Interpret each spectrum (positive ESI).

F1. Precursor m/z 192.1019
192.101 100 C11H14NO2+ (precursor)
133.065 13 C9H9O+ (C2H5NO lost)
76.883 3
52.922 2
Composition C11H14NO2+; not identified further. (p = 0.99). Eluted at 131 s.

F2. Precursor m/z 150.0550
106.065 100 C7H8N+ (CO2 lost)
150.055 17 C8H8NO2+ (precursor)
107.085 14
93.070 13
81.070 8
128.019 7
79.054 5 C6H7+ (C2HNO2 lost)
107.068 4
121.102 4
88.965 4
90.904 3
Likely formula C8H7NO2 ([M+H]+, ion C8H8NO2+). (p = 0.93). Eluted at 270 s.
Candidates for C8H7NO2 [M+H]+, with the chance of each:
3-pyridin-1-ium-1-ylprop-2-enoate, O=C([O-])C=C[n+]1ccccc1: 0.11
6-Amino-1,3-dihydroisobenzofuran-1-one, Nc1ccc2c(c1)C(=O)OC2: 0.06
1,4-dihydro-3,1-benzoxazin-2-one, O=C1Nc2ccccc2CO1: 0.04
not listed: 0.79

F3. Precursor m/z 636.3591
201.112 100 C10H17O4+
129.054 59 C6H9O3+
111.044 58 C6H7O2+
147.065 40 C6H11O4+
101.060 27 C5H9O2+
183.101 26 C10H15O3+
329.158 9 C16H25O7+
55.055 8 C4H7+
401.214 6
83.049 5 C5H7O+
188.929 4
215.103 4
151.156 4
57.063 3
Likely formula C30H50O13 ([M+NH4]+, ion C30H54NO13+). (p = 0.94). Eluted at 317 s.
Candidates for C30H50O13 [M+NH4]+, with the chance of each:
O=C(O)CCCCC(=O)OCCCCOC(=O)CCCCC(=O)OCCCCOC(=O)CCCCC(=O)OCCCCO (in silico): 0.19
not listed: 0.81

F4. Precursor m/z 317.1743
317.174 100 C19H25O4+ (precursor)
179.070 83 C10H11O3+
219.101 30 C13H15O3+ (C6H10O lost)
133.065 10 C9H9O+
214.162 7
259.754 5
260.822 5
127.159 5
134.167 5
150.952 5
180.074 5
119.085 5 C9H11+
138.820 5
228.250 4
231.855 4
Composition C19H25O4+; not identified further. (p = 0.91). Eluted at 319 s.
Candidates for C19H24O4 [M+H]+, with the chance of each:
C=CCc1cccc(O)c1C(=O)OC(CC=C)C(C)(C)C(C)=O: 0.08
CCCc1cc2c(c(O)c1C(=O)O)C1C=CCCC1C(C)(C)O2: 0.06
COc1cc2c(c3c1CC(C)C(C)(CCC(C)=O)C3)COC2=O: 0.04
not listed: 0.82

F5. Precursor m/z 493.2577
135.080 100 C9H11O+
209.118 17 C12H17O3+
173.096 12 C12H13O+
107.049 9 C7H7O+
325.179 4
136.085 4
445.797 3
260.017 2
82.083 2
325.778 2
Likely formula C30H36O6 ([M+H]+, ion C30H37O6+). (p = 0.92). Eluted at 337 s.
Candidates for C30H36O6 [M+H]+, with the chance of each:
C=C(C)c1ccc(OCC(O)COc2ccc(C(C)(C)c3ccc(OCC(O)CO)cc3)cc2)cc1 (in silico): 0.18
not listed: 0.82

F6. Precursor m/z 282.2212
282.221 100 C20H28N+ (precursor)
134.096 11 C9H12N+
95.085 5 C7H11+
231.899 4
211.135 4 C15H17N+•
81.071 3 C6H9+
239.862 3
83.086 3 C6H11+
128.006 3
69.070 3 C5H9+
226.951 3
Composition C20H28N+; not identified further. (p = 0.91). Eluted at 490 s.
Candidates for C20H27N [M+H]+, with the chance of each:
DBDPA, CC(C)(C)c1ccc(Nc2ccc(C(C)(C)C)cc2)cc1: 0.11
not listed: 0.89

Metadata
Species: Homo sapiens
Mass spectrometer: Q Exactive
Extract: methanol-water (4:1)
Time: Visit1
Method: C18 positive mode Q Exactive
Clinical group: sleep deprivation
Material: blood plasma
Sampling clock time: 17:20
Study: ONR Primary - Human-Plasma
